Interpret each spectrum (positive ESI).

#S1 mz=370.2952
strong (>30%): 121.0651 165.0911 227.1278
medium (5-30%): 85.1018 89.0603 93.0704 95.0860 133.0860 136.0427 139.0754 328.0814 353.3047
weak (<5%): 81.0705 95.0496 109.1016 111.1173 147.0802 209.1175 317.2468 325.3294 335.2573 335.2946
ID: Ion C21H40NO4+, likely [M+NH4]+ of C21H36O4; structure open. Class: Phenol ethers. Retention 644 s.
Ranked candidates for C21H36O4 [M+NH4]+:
0.29 CCCCCCC(C)(C)c1ccc(OCCOCCOCCO)cc1
0.71 something else
Peaks:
227.1278: C12H19O4+
165.0911: C10H13O2+
139.0754: C8H11O2+
121.0651: C8H9O+
111.1173: C8H15+
95.0860: C7H11+
93.0704: C7H9+
85.1018: C6H13+

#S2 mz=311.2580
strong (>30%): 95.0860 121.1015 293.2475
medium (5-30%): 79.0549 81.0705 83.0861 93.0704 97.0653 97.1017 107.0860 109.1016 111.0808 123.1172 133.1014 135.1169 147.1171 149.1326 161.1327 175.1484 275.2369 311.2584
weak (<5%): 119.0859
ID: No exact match. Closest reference: FA 20:2 ([M+H]+ 309.2788), shifted by +1.9793 (+O -CH2). Formula C19H34O3, [M+H]+. Treat the relationship as a lead only. Retention 644 s.
Peaks:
311.2584: precursor
293.2475: C19H33O2+
275.2369: C19H31O+
161.1327: C12H17+
149.1326: C11H17+
147.1171: C11H15+
135.1169: C10H15+
133.1014: C10H13+
123.1172: C9H15+
121.1015: C9H13+
119.0859: C9H11+
111.0808: C7H11O+
109.1016: C8H13+
107.0860: C8H11+
97.1017: C7H13+
97.0653: C6H9O+
95.0860: C7H11+
93.0704: C7H9+
83.0861: C6H11+
81.0705: C6H9+
79.0549: C6H7+

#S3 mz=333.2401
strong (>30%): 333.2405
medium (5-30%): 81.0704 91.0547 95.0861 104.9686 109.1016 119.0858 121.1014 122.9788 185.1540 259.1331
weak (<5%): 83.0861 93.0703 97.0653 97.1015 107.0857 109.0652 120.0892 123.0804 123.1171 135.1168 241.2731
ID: Ion formula C19H34NaO3+; adduct and structure open. This ion alone may not settle the call. Retention 646 s.
Peaks:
333.2405: precursor
185.1540: C11H21O2+
135.1168: C10H15+
123.1171: C9H15+
123.0804: C8H11O+
121.1014: C9H13+
119.0858: C9H11+
109.1016: C8H13+
109.0652: C7H9O+
107.0857: C8H11+
97.1015: C7H13+
97.0653: C6H9O+
95.0861: C7H11+
93.0703: C7H9+
91.0547: C7H7+
83.0861: C6H11+
81.0704: C6H9+

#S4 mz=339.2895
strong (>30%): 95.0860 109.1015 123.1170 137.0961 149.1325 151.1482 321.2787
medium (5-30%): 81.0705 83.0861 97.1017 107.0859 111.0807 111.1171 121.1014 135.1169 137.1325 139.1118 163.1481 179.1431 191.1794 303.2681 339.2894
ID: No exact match. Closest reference: FA 18:2 ([M+H]+ 281.2475), shifted by +58.0419 (+C3H6O). Likely C21H38O3, observed as [M+H]+. The formula is firmer than the structure. Retention 646 s.
Peaks:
339.2894: precursor
321.2787: C21H37O2+
303.2681: C21H35O+
179.1431: C12H19O+
163.1481: C12H19+
151.1482: C11H19+
149.1325: C11H17+
139.1118: C9H15O+
137.1325: C10H17+
137.0961: C9H13O+
135.1169: C10H15+
123.1170: C9H15+
121.1014: C9H13+
111.1171: C8H15+
111.0807: C7H11O+
109.1015: C8H13+
107.0859: C8H11+
97.1017: C7H13+
95.0860: C7H11+
83.0861: C6H11+
81.0705: C6H9+

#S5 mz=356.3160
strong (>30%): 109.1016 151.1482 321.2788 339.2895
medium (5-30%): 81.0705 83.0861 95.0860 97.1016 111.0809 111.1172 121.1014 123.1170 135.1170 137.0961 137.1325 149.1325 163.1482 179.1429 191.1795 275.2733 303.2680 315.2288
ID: Ion C21H42NO3+, likely [M+NH4]+ of C21H38O3; structure open. Retention 647 s.
Peaks:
339.2895: C21H39O3+
321.2788: C21H37O2+
275.2733: C20H35+
191.1795: C14H23+
179.1429: C12H19O+
163.1482: C12H19+
151.1482: C11H19+
149.1325: C11H17+
137.1325: C10H17+
137.0961: C9H13O+
135.1170: C10H15+
123.1170: C9H15+
121.1014: C9H13+
111.1172: C8H15+
111.0809: C7H11O+
109.1016: C8H13+
97.1016: C7H13+
95.0860: C7H11+
83.0861: C6H11+
81.0705: C6H9+

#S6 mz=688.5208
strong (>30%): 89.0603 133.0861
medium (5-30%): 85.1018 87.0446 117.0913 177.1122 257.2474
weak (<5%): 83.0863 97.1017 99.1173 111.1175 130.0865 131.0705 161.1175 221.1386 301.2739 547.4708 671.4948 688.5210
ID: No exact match. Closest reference: Polidocanol, CCCCCCCCCCCCOCCOCCOCCOCCOCCOCCOCCOCCOCCO ([M+NH4]+ 600.4681), shifted by +88.0524 (+C4H8O2). That gives C34H70O12 ([M+NH4]+). The scaffold is a hypothesis. Retention 648 s.
Peaks:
688.5210: precursor
671.4948: C34H71O12+
301.2739: C18H37O3+
257.2474: C16H33O2+
221.1386: C10H21O5+
177.1122: C8H17O4+
161.1175: C8H17O3+
133.0861: C6H13O3+
131.0705: C6H11O3+
117.0913: C6H13O2+
111.1175: C8H15+
99.1173: C7H15+
97.1017: C7H13+
89.0603: C4H9O2+
87.0446: C4H7O2+
85.1018: C6H13+
83.0863: C6H11+

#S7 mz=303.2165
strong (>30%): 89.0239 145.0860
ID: Ion C16H31O5+, likely [M+H]+ of C16H30O5; structure open. Retention 649 s.
Peaks:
145.0860: C7H13O3+
89.0239: C3H5O3+

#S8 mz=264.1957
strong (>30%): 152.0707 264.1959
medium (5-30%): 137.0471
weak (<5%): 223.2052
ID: Ion C16H26NO2+, likely [M+H]+ of C16H25NO2; structure open. Class: Benzene and substituted derivatives. Retention 651 s.
Ranked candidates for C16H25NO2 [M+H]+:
0.30 2-ethylhexyl 4-(methylamino)benzoate, CCCCC(CC)COC(=O)c1ccc(NC)cc1
0.08 octan-2-yl 4-(methylamino)benzoate, CCCCCCC(C)OC(=O)c1ccc(NC)cc1
0.62 something else
Peaks:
264.1959: precursor
152.0707: C8H10NO2+
137.0471: C7H7NO2+•

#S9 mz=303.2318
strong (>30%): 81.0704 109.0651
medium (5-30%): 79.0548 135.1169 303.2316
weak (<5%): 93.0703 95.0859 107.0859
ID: Ion formula C20H31O2+; adduct and structure open. Retention 651 s.
Peaks:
303.2316: precursor
135.1169: C10H15+
109.0651: C7H9O+
93.0703: C7H9+
81.0704: C6H9+
79.0548: C6H7+

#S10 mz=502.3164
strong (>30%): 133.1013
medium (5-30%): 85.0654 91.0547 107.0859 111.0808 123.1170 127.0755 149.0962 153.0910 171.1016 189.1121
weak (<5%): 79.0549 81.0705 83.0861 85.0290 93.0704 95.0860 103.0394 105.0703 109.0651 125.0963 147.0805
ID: C29H40O6, [M+NH4]+: OC(CO)C1OC(c2ccc(CCC)cc2)OC2C(CCC)OC(c3ccc(CCC)cc3)OC12 or an isomer (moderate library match). Compound class: Benzenoids / Benzene and substituted derivatives. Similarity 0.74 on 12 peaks. Retention 652 s.
Peaks:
189.1121: C9H17O4+
171.1016: C9H15O3+
153.0910: C9H13O2+
149.0962: C10H13O+
147.0805: C10H11O+
133.1013: C10H13+
109.0651: C7H9O+
105.0703: C8H9+
91.0547: C7H7+
85.0654: C5H9O+
79.0549: C6H7+

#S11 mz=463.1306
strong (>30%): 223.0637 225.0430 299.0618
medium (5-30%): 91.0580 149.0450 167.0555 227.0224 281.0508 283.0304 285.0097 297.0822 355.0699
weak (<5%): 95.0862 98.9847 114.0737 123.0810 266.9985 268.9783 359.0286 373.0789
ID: Ion formula C23H22F3N2O3S+; adduct and structure open. Retention 656 s.
Peaks:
355.0699: C19H10F3N2O2+
299.0618: C16H13NO3S+•
297.0822: C20H10FN2+
91.0580: C4H11S+

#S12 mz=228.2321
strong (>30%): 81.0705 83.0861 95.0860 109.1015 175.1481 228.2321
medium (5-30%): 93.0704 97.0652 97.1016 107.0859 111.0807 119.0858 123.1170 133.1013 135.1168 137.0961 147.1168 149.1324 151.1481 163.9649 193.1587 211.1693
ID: Ion formula C14H30NO+; adduct and structure open. Retention 657 s.
Peaks:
228.2321: precursor
151.1481: C11H19+
123.1170: C9H15+
111.0807: C7H11O+
109.1015: C8H13+
107.0859: C8H11+
97.1016: C7H13+
97.0652: C6H9O+
95.0860: C7H11+
93.0704: C7H9+
83.0861: C6H11+
81.0705: C6H9+

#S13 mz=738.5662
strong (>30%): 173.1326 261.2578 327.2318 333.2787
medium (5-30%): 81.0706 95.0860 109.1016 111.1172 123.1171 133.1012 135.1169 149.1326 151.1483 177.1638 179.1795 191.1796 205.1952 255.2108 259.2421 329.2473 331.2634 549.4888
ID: Ion C46H76NO6+, likely [M+NH4]+ of C46H72O6; structure open. Retention 659 s.
Ranked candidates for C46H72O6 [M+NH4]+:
0.13 CC(C)c1ccc2c(c1)CCC1C(C)(C(=O)OCCOCCOCCOC(=O)C3(C)CCCC4(C)C5CCC(C(C)C)CC5CCC34)CCCC21C (in silico)
0.87 something else
Peaks:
549.4888: C35H65O4+
331.2634: C22H35O2+
327.2318: C22H31O2+
261.2578: C19H33+
259.2421: C19H31+
255.2108: C19H27+
205.1952: C15H25+
191.1796: C14H23+
179.1795: C13H23+
177.1638: C13H21+
173.1326: C13H17+
151.1483: C11H19+
149.1326: C11H17+
135.1169: C10H15+
133.1012: C10H13+
123.1171: C9H15+
111.1172: C8H15+
109.1016: C8H13+
95.0860: C7H11+
81.0706: C6H9+

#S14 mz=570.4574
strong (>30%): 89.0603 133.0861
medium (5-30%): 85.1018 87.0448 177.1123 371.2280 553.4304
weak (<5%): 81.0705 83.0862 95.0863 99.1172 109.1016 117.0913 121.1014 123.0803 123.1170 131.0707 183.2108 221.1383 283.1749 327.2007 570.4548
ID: Level 3: related to the [M+NH4]+ ion of Polidocanol, CCCCCCCCCCCCOCCOCCOCCOCCOCCOCCOCCOCCOCCO, with -CH2O (-30.0106 Da). Likely C29H60O9, observed as [M+NH4]+. The link is tentative. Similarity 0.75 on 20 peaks. Retention 662 s.
Peaks:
570.4548: precursor
371.2280: C16H35O9+
221.1383: C10H21O5+
183.2108: C13H27+
177.1123: C8H17O4+
133.0861: C6H13O3+
131.0707: C6H11O3+
117.0913: C6H13O2+
99.1172: C7H15+
89.0603: C4H9O2+
87.0448: C4H7O2+
85.1018: C6H13+
83.0862: C6H11+

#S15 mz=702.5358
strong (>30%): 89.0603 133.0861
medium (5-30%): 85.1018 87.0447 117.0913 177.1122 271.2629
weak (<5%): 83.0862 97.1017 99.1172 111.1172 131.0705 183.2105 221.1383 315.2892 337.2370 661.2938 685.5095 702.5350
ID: Ion C35H76NO12+, likely [M+NH4]+ of C35H72O12; structure open. Class: Organooxygen compounds. Retention 662 s.
Ranked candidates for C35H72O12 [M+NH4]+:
0.30 CCCCCCCCCCCCCOCCOCCOCCOCCOCCOCCOCCOCCOCCOCCOCCO
0.08 CC(C)CCCCCCCCCCOCCOCCOCCOCCOCCOCCOCCOCCOCCOCCOCCO
0.62 something else
Peaks:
702.5350: precursor
177.1122: C8H17O4+
133.0861: C6H13O3+
117.0913: C6H13O2+
97.1017: C7H13+
89.0603: C4H9O2+
87.0447: C4H7O2+
85.1018: C6H13+

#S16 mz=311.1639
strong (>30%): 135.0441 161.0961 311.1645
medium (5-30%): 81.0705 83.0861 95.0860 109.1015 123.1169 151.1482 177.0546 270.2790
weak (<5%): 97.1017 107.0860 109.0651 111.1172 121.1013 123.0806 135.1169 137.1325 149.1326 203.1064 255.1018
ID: Tentative: Avobenzone (C20H22O3, [M+H]+), COc1ccc(C(=O)CC(=O)c2ccc(C(C)(C)C)cc2)cc1, or a close isomer. Class: Linear 1,3-diarylpropanoids. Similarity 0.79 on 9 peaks. Retention 662 s.
Peaks:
311.1645: precursor
255.1018: C16H15O3+
203.1064: C13H15O2+
177.0546: C10H9O3+
161.0961: C11H13O+
149.1326: C11H17+
137.1325: C10H17+
135.1169: C10H15+
135.0441: C8H7O2+
123.1169: C9H15+
121.1013: C9H13+
111.1172: C8H15+
109.1015: C8H13+
97.1017: C7H13+
95.0860: C7H11+

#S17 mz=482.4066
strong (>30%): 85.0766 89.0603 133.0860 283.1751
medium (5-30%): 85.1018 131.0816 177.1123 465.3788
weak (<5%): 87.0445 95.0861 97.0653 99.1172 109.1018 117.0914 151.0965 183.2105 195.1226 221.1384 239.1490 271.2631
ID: Ion C25H56NO7+, likely [M+NH4]+ of C25H52O7; structure open. Class: Organooxygen compounds. Retention 663 s.
Ranked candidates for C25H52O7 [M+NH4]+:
0.30 CCCCCCCCCCCCCOCCOCCOCCOCCOCCOCCO
0.09 CC(C)CCCCCCCCCCOCCOCCOCCOCCOCCOCCO
0.61 something else
Peaks:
465.3788: C25H53O7+
283.1751: C12H27O7+
195.1226: C8H19O5+
85.1018: C6H13+

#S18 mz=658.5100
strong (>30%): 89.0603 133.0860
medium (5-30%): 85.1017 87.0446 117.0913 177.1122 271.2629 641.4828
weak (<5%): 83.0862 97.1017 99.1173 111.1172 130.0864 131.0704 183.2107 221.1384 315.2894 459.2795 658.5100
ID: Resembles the [M+NH4]+ spectrum of Polidocanol (CCCCCCCCCCCCOCCOCCOCCOCCOCCOCCOCCOCCOCCO, m/z 600.4681); the precursor differs by +C3H6O. That gives C33H68O11 ([M+NH4]+). The formula is firmer than the structure. Retention 663 s.
Peaks:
658.5100: precursor
315.2894: C19H39O3+
271.2629: C17H35O2+
221.1384: C10H21O5+
177.1122: C8H17O4+
133.0860: C6H13O3+
131.0704: C6H11O3+
117.0913: C6H13O2+
111.1172: C8H15+
99.1173: C7H15+
97.1017: C7H13+
89.0603: C4H9O2+
87.0446: C4H7O2+
85.1017: C6H13+
83.0862: C6H11+

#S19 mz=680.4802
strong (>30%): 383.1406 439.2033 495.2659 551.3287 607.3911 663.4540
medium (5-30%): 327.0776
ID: [M+NH4]+ of C42H63O4P: Tris(2,4-di-tert-butylphenyl)phosphate, CC(C)(C)c1ccc(OP(=O)(Oc2ccc(C(C)(C)C)cc2C(C)(C)C)Oc2ccc(C(C)(C)C)cc2C(C)(C)C)c(C(C)(C)C)c1, or an isomer much like it. Class: Organic phosphoric acids and derivatives. Retention 664 s.
Ranked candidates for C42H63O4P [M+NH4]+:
0.42 Tris(2,4-di-tert-butylphenyl)phosphate, CC(C)(C)c1ccc(OP(=O)(Oc2ccc(C(C)(C)C)cc2C(C)(C)C)Oc2ccc(C(C)(C)C)cc2C(C)(C)C)c(C(C)(C)C)c1
0.58 something else
Peaks:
663.4540: C42H64O4P+
607.3911: C38H56O4P+
551.3287: C34H48O4P+
495.2659: C30H40O4P+
439.2033: C26H32O4P+

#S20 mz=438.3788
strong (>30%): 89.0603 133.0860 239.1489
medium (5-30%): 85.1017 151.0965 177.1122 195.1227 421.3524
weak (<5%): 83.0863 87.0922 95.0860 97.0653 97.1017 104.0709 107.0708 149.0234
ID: Ion C23H52NO6+, likely [M+NH4]+ of C23H48O6; structure open. Class: Organooxygen compounds. Retention 665 s.
Ranked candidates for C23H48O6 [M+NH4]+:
0.30 2-[2-[2-[2-(2-tridecoxyethoxy)ethoxy]ethoxy]ethoxy]ethanol, CCCCCCCCCCCCCOCCOCCOCCOCCOCCO
0.70 something else
Peaks:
421.3524: C23H49O6+
239.1489: C10H23O6+
195.1227: C8H19O5+
151.0965: C6H15O4+
85.1017: C6H13+

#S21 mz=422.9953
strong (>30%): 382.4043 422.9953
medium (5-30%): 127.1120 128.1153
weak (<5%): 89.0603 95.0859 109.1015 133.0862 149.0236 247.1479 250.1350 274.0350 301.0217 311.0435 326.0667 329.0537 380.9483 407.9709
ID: Unassigned. Retention 666 s.

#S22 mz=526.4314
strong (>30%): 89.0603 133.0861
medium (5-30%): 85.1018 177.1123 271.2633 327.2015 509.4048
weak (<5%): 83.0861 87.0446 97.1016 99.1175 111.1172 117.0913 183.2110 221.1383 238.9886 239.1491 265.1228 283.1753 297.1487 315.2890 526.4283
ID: Ion C27H60NO8+, likely [M+NH4]+ of C27H56O8; structure open. Class: Organooxygen compounds. Retention 668 s.
Ranked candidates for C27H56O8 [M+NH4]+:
0.19 CCCCCCCCCCCCCOCCOCCOCCOCCOCCOCCOCCO
0.10 CCCCCCCCCCCC(C)OCCOCCOCCOCCOCCOCCOCCO (in silico)
0.71 something else
Peaks:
526.4283: precursor
509.4048: C27H57O8+
327.2015: C14H31O8+
271.2633: C17H35O2+
117.0913: C6H13O2+
85.1018: C6H13+

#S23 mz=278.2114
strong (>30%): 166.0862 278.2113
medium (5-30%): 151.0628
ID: [M+H]+ of C17H27NO2: 2-Ethylhexyl 4-(dimethylamino)benzoate, CCCCC(CC)COC(=O)c1ccc(N(C)C)cc1. Class: Benzene and substituted derivatives. Retention 668 s.
Ranked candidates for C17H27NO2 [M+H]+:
0.93 2-Ethylhexyl 4-(dimethylamino)benzoate, CCCCC(CC)COC(=O)c1ccc(N(C)C)cc1
0.07 something else
Peaks:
278.2113: precursor
166.0862: C9H12NO2+ (piece *OC(=O)c1ccc(N(C)C)cc1)
151.0628: C8H9NO2+•

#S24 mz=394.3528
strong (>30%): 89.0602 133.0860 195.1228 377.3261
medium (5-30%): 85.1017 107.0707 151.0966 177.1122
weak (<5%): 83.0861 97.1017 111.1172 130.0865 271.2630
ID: Ion C21H48NO5+, likely [M+NH4]+ of C21H44O5; structure open. Class: Organooxygen compounds. Retention 668 s.
Ranked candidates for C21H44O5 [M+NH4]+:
0.13 2-[2-[2-(2-tridecoxyethoxy)ethoxy]ethoxy]ethanol, CCCCCCCCCCCCCOCCOCCOCCOCCO
0.06 2-[2-[2-(2-tridecan-7-yloxyethoxy)ethoxy]ethoxy]ethanol, CCCCCCC(CCCCCC)OCCOCCOCCOCCO
0.04 CCCCCCCCCCCC(C)OCCOCCOCCOCCO (in silico)
0.77 something else
Peaks:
377.3261: C21H45O5+
195.1228: C8H19O5+
151.0966: C6H15O4+
107.0707: C4H11O3+
85.1017: C6H13+

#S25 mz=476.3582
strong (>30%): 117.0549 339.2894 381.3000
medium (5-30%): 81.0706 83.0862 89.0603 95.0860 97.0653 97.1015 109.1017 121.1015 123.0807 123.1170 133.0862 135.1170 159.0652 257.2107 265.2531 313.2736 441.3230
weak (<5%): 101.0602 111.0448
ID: Ion C25H50NO7+, likely [M+NH4]+ of C25H46O7; structure open. Retention 670 s.
Ranked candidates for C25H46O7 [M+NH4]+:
0.09 CCCCCCCCCCCCCCCC(CC(=O)OC(CO)COC(C)=O)OC(C)=O
0.91 something else
Peaks:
441.3230: C25H45O6+
381.3000: C23H41O4+
339.2894: C21H39O3+
265.2531: C18H33O+
159.0652: C7H11O4+
135.1170: C10H15+
123.1170: C9H15+
123.0807: C8H11O+
121.1015: C9H13+
117.0549: C5H9O3+
111.0448: C6H7O2+
109.1017: C8H13+
101.0602: C5H9O2+
97.1015: C7H13+
97.0653: C6H9O+
95.0860: C7H11+
83.0862: C6H11+
81.0706: C6H9+

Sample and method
Sample origin: Pseudo-nitzschia multiseries
Mass spectrometer: Q Exactive
Study design: Non-targeted metabolomics of cell extracts from several Pseudo-nitzschia diatom species, compared with standards of domoic acid related compounds. The design compares species, with one extract per species.
Method: Q Exactive, positive mode, top5 DDA
Extract: 20% methanol
Material: cell extract
Title: Pseudonitzschia Cell Extracts 191228
MassIVE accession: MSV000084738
